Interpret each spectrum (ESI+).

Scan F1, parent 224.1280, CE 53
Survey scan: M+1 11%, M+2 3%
56.9426 32
65.0388 240 C5H5+
72.9371 23
92.0011 27
111.0442 115 C6H7O2+
121.0286 911 C7H5O2+
121.0396 173
165.0548 999 C9H9O3+ (loss of C3H9N)
224.1285 162 C12H18NO3+ precursor
Annotation: Ion formula C12H18NO3+; adduct and structure open. Retention 5.4 min.

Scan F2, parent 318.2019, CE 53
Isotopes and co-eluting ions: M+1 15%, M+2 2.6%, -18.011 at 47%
55.0546 140 C4H7+
60.0447 556 C2H6NO+
72.0809 563 C4H10N+
74.0601 135 C3H8NO+
86.0965 999 C5H12N+
87.0554 154 C3H7N2O+
128.1070 173 C7H14NO+
173.1286 809 C8H17N2O2+
201.1235 906 C9H17N2O3+
318.2030 108 C14H28N3O5+ precursor
Annotation: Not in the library, but it fragments like Ser-Ile (CCC(C)C(NC(=O)C(N)CO)C(=O)O) offset by +99.0684 = +C5H9NO. Formula C14H27N3O5, [M+H]+. Treat the relationship as a lead only. Retention 8.7 min.

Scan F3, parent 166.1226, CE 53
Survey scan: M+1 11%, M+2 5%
68.0496 52 C4H6N+ (loss of C6H10O)
71.0855 59 C5H11+ (loss of C5H5NO)
96.0445 964 C5H6NO+ (loss of C5H10)
103.0542 98 C8H7+ (loss of C2H9NO)
120.0809 441 C8H10N+ (loss of C2H6O)
138.1151 36
148.1120 45 C10H14N+ (loss of H2O)
166.1228 999 C10H16NO+ precursor
Annotation: Ion formula C10H16NO+; adduct and structure open. Retention 4.3 min.

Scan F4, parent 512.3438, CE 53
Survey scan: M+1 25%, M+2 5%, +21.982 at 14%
69.0701 41 C5H9+
70.0653 999 C4H8N+
72.0808 38
86.0965 352 C5H12N+
92.0009 29
143.1180 110 C7H15N2O+
215.1400 21
229.1548 320 C11H21N2O3+
342.2376 36
512.3455 269 C25H46N5O6+ precursor
Annotation: Ion C25H46N5O6+, likely [M+H]+ of C25H45N5O6; structure open. Class: Polypeptides. Retention 8.0 min.

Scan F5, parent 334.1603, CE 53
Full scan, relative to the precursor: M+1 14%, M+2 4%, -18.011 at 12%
56.0498 466 C3H6N+
74.0601 999 C3H8NO+
92.0040 185
185.0920 175 C8H13N2O3+
195.1322 113
215.1027 169 C9H15N2O4+
219.1738 171
221.1133 208 C8H17N2O5+
298.1393 255 C13H20N3O5+ (loss of 2 H2O)
316.1508 514 C13H22N3O6+ (loss of H2O)
Annotation: Ion C13H24N3O7+, likely [M+H]+ of C13H23N3O7; structure open. Retention 4.9 min.

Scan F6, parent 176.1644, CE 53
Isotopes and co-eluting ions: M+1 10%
58.0654 54 C3H8N+
59.0730 20
60.0811 336 C3H10N+
92.0009 39
92.0057 24
94.0649 22
95.0604 29
104.1071 999 C5H14NO+ (loss of C4H8O)
111.0812 21
176.1647 282 C9H22NO2+ precursor
Annotation: Ion formula C9H22NO2+; adduct and structure open. Retention 4.5 min.
Candidates for C9H22NO2 [M]+, with the chance of each: 2-(1-hydroxybutoxy)ethyl-trimethylazanium, CCCC(O)OCC[N+](C)(C)C 18%; CC(C)(CO)OCC[N+](C)(C)C (in silico) 5%; not listed 77%

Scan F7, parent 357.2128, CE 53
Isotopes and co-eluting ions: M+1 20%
56.0499 113 C3H6N+
70.0653 999 C4H8N+
83.0605 321 C4H7N2+
84.0445 420 C4H6NO+
86.0965 112 C5H12N+
116.0707 97 C5H10NO2+
132.1021 85 C6H14NO2+
339.2021 174 C16H27N4O4+ (loss of H2O)
340.1877 127 C16H26N3O5+ (loss of NH3)
357.2135 149 C16H29N4O5+ precursor
Annotation: Ion C16H29N4O5+, likely [M+H]+ of C16H28N4O5; structure open. Retention 9.7 min.
Candidates for C16H28N4O5 [M+H]+, with the chance of each: Gln-Pro-Ile, CCC(C)C(NC(=O)C1CCCN1C(=O)C(N)CCC(N)=O)C(=O)O 19%; not listed 81%

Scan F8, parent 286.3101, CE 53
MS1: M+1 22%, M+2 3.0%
55.0547 244 C4H7+
58.0655 122 C3H8N+
69.0701 188 C5H9+
70.0653 120 C4H8N+
83.0856 111 C6H11+
92.0000 114
92.0048 142
268.2273 159
268.3003 999 C18H38N+ (loss of H2O)
286.3103 902 C18H40NO+ precursor
Annotation: Ion C18H40NO+, likely [M+H]+ of C18H39NO; structure open. Retention 4.9 min.

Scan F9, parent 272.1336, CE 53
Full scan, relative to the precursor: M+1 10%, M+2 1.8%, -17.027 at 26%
57.0339 421 C3H5O+
61.0287 999 C2H5O2+
73.0285 231 C3H5O2+
85.0285 788 C4H5O2+
91.0390 632 C3H7O3+
93.0547 868 C3H9O3+
97.0285 460 C5H5O2+
145.0500 413 C6H9O4+
163.0602 666 C6H11O5+
255.1074 343 C9H19O8+ (loss of NH3)
Annotation: Ion formula C9H22NO8+; adduct and structure open. Class: Glycerolipids. Retention 9.5 min.

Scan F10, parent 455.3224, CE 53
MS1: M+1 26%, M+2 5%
69.0701 109 C5H9+
70.0653 247 C4H8N+
86.0965 999 C5H12N+
92.0050 26
116.0708 139 C5H10NO2+
199.1810 44 C11H23N2O+
227.1770 36
229.1548 125 C11H21N2O3+
340.2599 190 C18H34N3O3+
455.3234 322 C23H43N4O5+ precursor
Annotation: Ion C23H43N4O5+, likely [M+H]+ of C23H42N4O5; structure open. Class: Polypeptides. Retention 7.0 min.

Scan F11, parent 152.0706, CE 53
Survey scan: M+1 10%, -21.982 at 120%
65.0388 55 C5H5+ (loss of C3H5NO2)
67.0545 56 C5H7+ (loss of C3H3NO2)
79.0543 32 C6H7+ (loss of C2H3NO2)
93.0575 27 C6H7N+•
95.0493 54 C6H7O+ (loss of C2H3NO)
106.0654 46 C7H8N+ (loss of CH2O2)
107.0731 29 C7H9N+•
108.0810 177 C7H10N+ (loss of CO2)
124.0758 110 C7H10NO+ (loss of CO)
152.0709 999 C8H10NO2+ precursor
Annotation: Ion formula C8H10NO2+; adduct and structure open. Class: Pyridines and derivatives. Retention 10.0 min.
Candidates, with the chance of each: 2,6-dimethylpyridine-4-carboxylic acid, Cc1cc(C(=O)O)cc(C)n1 as [M+H]+ 17%; 1,5-dimethylpyridin-1-ium-3-carboxylic acid, Cc1cc(C(=O)O)c[n+](C)c1 as [M]+ 5%; not listed 78%

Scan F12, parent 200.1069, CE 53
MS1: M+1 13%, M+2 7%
53.0390 45 C4H5+
77.0384 24
79.0544 212 C6H7+
92.0004 29
95.0494 142 C6H7O+
103.0544 178 C8H7+ (loss of C5H7NO)
105.0450 26
105.0700 999 C8H9+ (loss of C5H5NO)
184.2270 23
200.1068 312 C13H14NO+ precursor
Annotation: Ion formula C13H14NO+; adduct and structure open. Retention 4.4 min.

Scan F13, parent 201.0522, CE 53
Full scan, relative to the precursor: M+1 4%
84.0007 27
98.9842 999 H4O4P+
127.0068 29
127.0155 188 C2H8O4P+ (loss of C3H6O2)
160.0752 48
Annotation: Ion formula C5H14O6P+; adduct and structure open. Retention 9.5 min.
Candidates for C5H13O6P [M+H]+, with the chance of each: 2,3-dihydroxypropyl ethyl hydrogen phosphate, CCOP(=O)(O)OCC(O)CO 38%; 1,5-dihydroxypentan-3-yl dihydrogen phosphate, O=P(O)(O)OC(CCO)CCO 6%; not listed 56%

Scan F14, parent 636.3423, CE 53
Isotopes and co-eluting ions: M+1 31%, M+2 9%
55.0295 65 C2H3N2+
82.0399 63 C3H4N3+
94.0401 91 C4H4N3+
110.0350 214 C4H4N3O+
119.0354 150 C5H3N4+
137.0460 999 C5H5N4O+
464.2831 67 C27H35FN5O+
482.2978 63 C24H36N9O2+
500.3048 79
636.3434 127 C32H43FN9O4+ precursor
Annotation: Formula only (level 4): C32H42FN9O4, [M+H]+. Retention 4.5 min.

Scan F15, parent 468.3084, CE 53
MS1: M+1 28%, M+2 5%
57.0702 676 C4H9+
58.0655 894 C3H8N+
62.0604 899 C2H8NO+
81.0697 276 C6H9+
91.9995 298
92.0056 364
98.9843 787 H4O4P+
296.2940 352
327.2895 892 C20H39O3+
450.2900 999
Annotation: Level 3: LPE 17:0 | C22H46NO7P | [M+H]+. The spectrum gives chain length, not branching or attachment site. Retention 7.9 min.

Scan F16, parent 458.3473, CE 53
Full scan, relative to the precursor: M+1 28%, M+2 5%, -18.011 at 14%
50.9272 62
55.0545 97 C4H7+
57.0338 62 C3H5O+
60.0810 125 C3H10N+
67.0545 86 C5H7+
81.0700 104 C6H9+
84.0810 58 C5H10N+
85.0285 711 C4H5O2+
92.0012 187
458.3474 999 C25H48NO6+ precursor
Annotation: acylcarnitine; CAR 18:1;O2; C25H47NO6; [M+H]+. Only the carbons, unsaturation and extra oxygens of the chain are known. Retention 6.5 min.

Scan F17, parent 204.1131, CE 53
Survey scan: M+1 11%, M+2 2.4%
68.0497 333 C4H6N+
82.0529 52
82.0652 217 C5H8N+
92.0029 165
94.0652 183 C6H8N+
95.0604 999 C5H7N2+
162.1027 381 C9H12N3+ (loss of C2H2O)
176.1184 788 C10H14N3+ (loss of CO)
183.8194 41
204.1144 162 C11H14N3O+ precursor
Annotation: Ion C11H14N3O+, likely [M+H]+ of C11H13N3O; structure open. Retention 5.5 min.

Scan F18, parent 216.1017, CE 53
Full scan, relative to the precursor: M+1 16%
91.0543 228 C7H7+
92.0007 59
93.0699 100 C7H9+
95.0494 351 C6H7O+
96.0444 280 C5H6NO+
103.0544 297 C8H7+
105.0450 71
121.0649 999 C8H9O+ (loss of C5H5NO)
153.8180 55
216.1020 304 C13H14NO2+ precursor
Annotation: Ion C13H14NO2+, likely [M+H]+ of C13H13NO2; structure open. Retention 6.1 min.

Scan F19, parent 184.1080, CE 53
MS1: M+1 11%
68.0497 178 C4H6N+
82.0524 37
83.0605 62 C4H7N2+
92.0035 54
95.0605 999 C5H7N2+ (loss of C3H7NO2)
112.0872 263 C5H10N3+ (loss of C3H4O2)
122.0712 219 C6H8N3+ (loss of C2H6O2)
126.0914 42 C7H12NO+ (loss of CH2N2O)
184.1082 454 C8H14N3O2+ precursor
Annotation: Ion C8H14N3O2+, likely [M+H]+ of C8H13N3O2; structure open. Class: Azoles. Retention 9.2 min.
Candidates for C8H13N3O2 [M+H]+, with the chance of each: CC(O)C(=O)NCCc1cnc[nH]1 (in silico) 18%; not listed 82%

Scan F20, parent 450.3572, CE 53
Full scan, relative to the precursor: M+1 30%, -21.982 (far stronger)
55.0546 66 C4H7+
57.0338 66 C3H5O+
60.0811 109 C3H10N+
67.0545 154 C5H7+
79.0543 72 C6H7+
81.0700 125 C6H9+
85.0285 999 C4H5O2+
92.0007 81
95.0856 98 C7H11+
450.3578 920 C27H48NO4+ precursor
Annotation: Ion formula C27H48NO4+; adduct and structure open. Class: Fatty Acyls. Retention 5.2 min.

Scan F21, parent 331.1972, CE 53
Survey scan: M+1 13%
56.0499 297 C3H6N+
83.0604 591 C4H7N2+
84.0445 999 C4H6NO+
86.0965 581 C5H12N+
90.0549 180 C3H8NO2+
196.1445 187 C10H18N3O+
197.1288 134 C10H17N2O2+
313.1871 383 C14H25N4O4+ (loss of H2O)
314.1720 153 C14H24N3O5+ (loss of NH3)
331.1978 202 C14H27N4O5+ precursor
Annotation: Ion C14H27N4O5+, likely [M+H]+ of C14H26N4O5; structure open. Retention 9.8 min.
Candidates for C14H26N4O5 [M+H]+, with the chance of each: Gln-Leu-Ala, CC(C)CC(NC(=O)C(N)CCC(N)=O)C(=O)NC(C)C(=O)O 16%; Gln-Ile-Ala, CCC(C)C(NC(=O)C(N)CCC(N)=O)C(=O)NC(C)C(=O)O 6%; not listed 78%

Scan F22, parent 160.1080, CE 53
55.0546 97 C4H7+
58.0655 999 C3H8N+
59.0495 168 C3H7O+
59.0733 304
60.0811 997 C3H10N+
73.0649 22
100.0757 44 C5H10NO+ (loss of CH4N2O)
101.0598 78 C5H9O2+ (loss of CH5N3)
160.1079 75 C6H14N3O2+ precursor
Annotation: Ion formula C6H14N3O2+; adduct and structure open. Retention 8.8 min.

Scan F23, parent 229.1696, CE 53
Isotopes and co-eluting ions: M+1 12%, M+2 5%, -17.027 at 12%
70.0652 183 C4H8N+
130.0648 196 C9H8N+ (loss of C6H13N)
144.0809 784 C10H10N+ (loss of C5H11N)
156.0812 260 C11H10N+ (loss of C4H11N)
168.0810 428
169.0891 250 C12H11N+•
170.0966 270 C12H12N+ (loss of C3H9N)
182.0960 194
200.1439 215 C14H18N+ (loss of CH3N)
212.1435 999 C15H18N+ (loss of NH3)
Annotation: Ion C15H21N2+, likely [M+H]+ of C15H20N2; structure open. Retention 4.5 min.

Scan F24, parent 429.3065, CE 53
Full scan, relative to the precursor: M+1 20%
69.0701 176 C5H9+
70.0653 87 C4H8N+
72.0809 43 C4H10N+
86.0965 999 C5H12N+
92.0046 29
157.1334 118 C8H17N2O+
185.1286 45 C9H17N2O2+
245.1861 224 C12H25N2O3+
298.2118 158
429.3075 198 C21H41N4O5+ precursor
Annotation: Ion C21H41N4O5+, likely [M+H]+ of C21H40N4O5; structure open. Class: Polypeptides. Retention 7.3 min.

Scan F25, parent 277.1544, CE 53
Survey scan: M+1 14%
87.0441 97 C4H7O2+
92.0029 51
95.0493 70 C6H7O+
104.0494 456 C7H6N+
128.0495 100 C9H6N+
132.0446 999 C8H6NO+
146.0603 498 C9H8NO+
190.0866 356 C11H12NO2+ (loss of C4H9NO)
218.0814 363 C12H12NO3+ (loss of C3H9N)
277.1550 590 C15H21N2O3+ precursor
Annotation: Formula only (level 4): C15H20N2O3, [M+H]+. Retention 6.1 min.

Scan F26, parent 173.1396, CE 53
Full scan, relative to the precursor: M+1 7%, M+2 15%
69.0701 74 C5H9+
72.0810 21
86.0965 999 C5H12N+ (loss of C2H5N3O)
114.0915 48 C6H12NO+ (loss of CH5N3)
132.1020 218
173.1398 33 C7H17N4O+ precursor
Annotation: Ion C7H17N4O+, likely [M+H]+ of C7H16N4O; structure open. Retention 9.0 min.

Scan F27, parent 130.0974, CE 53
58.0655 51 C3H8N+ (loss of C2H4N2O)
68.0497 61 C4H6N+ (loss of CH6N2O)
70.0653 999 C4H8N+ (loss of CH4N2O)
71.0129 40
86.0601 574 C4H8NO+ (loss of CH4N2)
88.0394 45
94.0653 21
112.0758 79
112.0870 50 C5H10N3+ (loss of H2O)
Annotation: Ion formula C5H12N3O+; adduct and structure open. Retention 8.7 min.

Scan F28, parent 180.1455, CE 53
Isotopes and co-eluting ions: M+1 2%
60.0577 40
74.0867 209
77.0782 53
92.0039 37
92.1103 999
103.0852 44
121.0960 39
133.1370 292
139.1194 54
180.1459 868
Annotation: Not annotated. Retention 8.0 min.

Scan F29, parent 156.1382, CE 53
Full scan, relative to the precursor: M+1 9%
55.0546 66 C4H7+
56.0499 82 C3H6N+
70.0651 45 C4H8N+ (loss of C5H10O)
77.9546 45
81.0700 77 C6H9+ (loss of C3H9NO)
98.0966 999 C6H12N+ (loss of C3H6O)
156.1383 209 C9H18NO+ precursor
Annotation: Ion C9H18NO+, likely [M+H]+ of C9H17NO; structure open. Retention 5.6 min.
Candidates for C9H17NO [M+H]+, with the chance of each: 1-[(2S)-1-methylpiperidin-2-yl]propan-2-one, CC(=O)CC1CCCCN1C 29%; pinidinone, CC(=O)CC1CCCC(C)N1 5%; not listed 66%

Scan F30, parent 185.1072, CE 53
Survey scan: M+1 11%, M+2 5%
68.0498 90
115.0543 48 C9H7+ (loss of C3H6N2)
142.0654 34 C10H8N+ (loss of C2H5N)
143.0730 60 C10H9N+•
144.0810 252 C10H10N+ (loss of C2H3N)
167.0729 68 C12H9N+•
168.0806 43 C12H10N+ (loss of NH3)
169.0759 89 C11H9N2+ (loss of CH4)
170.0838 33 C11H10N2+•
185.1076 999 C12H13N2+ precursor
Annotation: Formula C12H12N2, ion [M+H]+. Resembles Harmalan (c12ccccc1[nH]c1c2CCN=C1C) but not peak for peak; possibly an isomer. (Harmala alkaloids). Retention 4.8 min.

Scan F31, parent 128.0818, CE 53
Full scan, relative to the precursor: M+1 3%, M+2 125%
55.0547 48 C4H7+ (loss of CH3N3O)
69.0340 163 C4H5O+ (loss of CH5N3)
70.0654 63 C4H8N+ (loss of CH2N2O)
82.0653 96
84.0812 48
86.0601 999 C4H8NO+ (loss of CH2N2)
92.0010 142
109.8706 49
111.0557 176 C5H7N2O+ (loss of NH3)
128.0819 795 C5H10N3O+ precursor
Annotation: Ion formula C5H10N3O+; adduct and structure open. Retention 7.9 min.

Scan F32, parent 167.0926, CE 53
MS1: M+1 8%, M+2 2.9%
54.0342 185 C3H4N+
81.0448 999 C4H5N2+ (loss of C3H6N2O)
121.0843 23
122.0714 273 C6H8N3+ (loss of CH3NO)
139.0979 340 C6H11N4+ (loss of CO)
140.0820 32
167.0929 568 C7H11N4O+ precursor
Annotation: Ion formula C7H11N4O+; adduct and structure open. Retention 8.0 min.

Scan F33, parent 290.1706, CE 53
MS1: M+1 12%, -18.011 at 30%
60.0447 690 C2H6NO+
74.0603 107 C3H8NO+
84.0810 343 C5H10N+
86.0965 999 C5H12N+
87.0554 194 C3H7N2O+
92.0043 70
128.1070 84 C7H14NO+
173.1287 873 C8H17N2O2+
201.1237 623 C9H17N2O3+ (loss of C3H7NO2)
290.1737 220 C12H24N3O5+ precursor
Annotation: Ion C12H24N3O5+, likely [M+H]+ of C12H23N3O5; structure open. Retention 9.7 min.
Candidates for C12H23N3O5 [M+H]+, with the chance of each: Ser-Ile-Ala, CCC(C)C(NC(=O)C(N)CO)C(=O)NC(C)C(=O)O 7%; Leu-Ser-Ala, CC(C)CC(N)C(=O)NC(CO)C(=O)NC(C)C(=O)O 5%; Ser-Leu-Ala, CC(C)CC(NC(=O)C(N)CO)C(=O)NC(C)C(=O)O 5%; not listed 83%

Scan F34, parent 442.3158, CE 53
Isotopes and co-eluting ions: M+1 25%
55.0546 92 C4H7+
60.0811 189 C3H10N+
67.0544 178 C5H7+
79.0544 101 C6H7+
81.0699 110 C6H9+
85.0285 999 C4H5O2+
91.0543 100 C7H7+
92.0003 108
93.0698 88 C7H9+
442.3134 976 C24H44NO6+ precursor
Annotation: Lipid: CAR 17:2;O2 (C24H43NO6, [M+H]+). The places of the oxygens and of any double bond are not determined. Retention 5.5 min.

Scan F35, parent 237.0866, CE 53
91.0543 364 C7H7+
94.0652 191 C6H8N+
103.0543 302 C8H7+
118.0653 282 C8H8N+
120.0809 999 C8H10N+
136.0758 268 C8H10NO+
146.0602 459 C9H8NO+ (loss of C2H5NO3)
166.0864 614 C9H12NO2+ (loss of C2HNO2)
174.0552 180 C10H8NO2+ (loss of CH5NO2)
192.0657 184 C10H10NO3+ (loss of CH3NO)
Annotation: Ion C11H13N2O4+, likely [M+H]+ of C11H12N2O4; structure open. Retention 8.8 min.
Candidates for C11H12N2O4 [M+H]+, with the chance of each: Formylkynurenine, NC(CC(=O)c1ccccc1NC=O)C(=O)O 11%; not listed 89%

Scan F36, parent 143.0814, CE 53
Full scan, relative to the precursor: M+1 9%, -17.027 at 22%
54.0342 72 C3H4N+ (loss of C3H7NO2)
68.0497 72 C4H6N+ (loss of C2H5NO2)
81.0448 999 C4H5N2+ (loss of C2H6O2)
82.0524 48
83.0604 28 C4H7N2+ (loss of C2H4O2)
95.0604 462 C5H7N2+ (loss of CH4O2)
99.0555 37 C4H7N2O+ (loss of C2H4O)
125.0711 403 C6H9N2O+ (loss of H2O)
143.0816 450 C6H11N2O2+ precursor
Annotation: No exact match. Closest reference: Histidinol, NC(CO)Cc1cnc[nH]1 ([M+H]+ 142.0975), shifted by +0.9840 (+O -HN). So [M+H]+ of C6H10N2O2. Probably NH replaced by O (such as amide to acid); the site is not known. Retention 10.2 min.

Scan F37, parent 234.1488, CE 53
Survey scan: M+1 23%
79.0543 304 C6H7+
91.0542 278 C7H7+
95.0492 188 C6H7O+
103.0543 492 C8H7+
105.0699 723 C8H9+
117.0574 114 C8H7N+•
120.0809 407 C8H10N+
132.0811 215 C9H10N+
188.1437 473 C13H18N+ (loss of CH2O2)
234.1490 999 C14H20NO2+ precursor
Annotation: Ion formula C14H20NO2+; adduct and structure open. Retention 10.4 min.

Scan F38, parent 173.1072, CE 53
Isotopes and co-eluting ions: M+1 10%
86.0965 343
91.0542 23
92.0031 62
103.0540 41 C8H7+ (loss of C3H6N2)
115.0546 36
117.0702 29
132.1020 59
143.0732 92
144.0809 999 C10H10N+ (loss of CH3N)
173.1074 52 C11H13N2+ precursor
Annotation: Ion formula C11H13N2+; adduct and structure open. Class: Indoles and derivatives. Retention 7.8 min.

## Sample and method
Source: Mus musculus
MS platform: Thermo Q Exactive Orbitrap
Sample metadata: time: 4 h after injection; material: duodenum intestinal content; treatment: vehicle (saline); chromatography: HILIC; Merck SeQuant ZIC-HILIC (150 x 2.1 mm, 5 µm); treatment group: Vehicle; sample source: Intestinal content
Study: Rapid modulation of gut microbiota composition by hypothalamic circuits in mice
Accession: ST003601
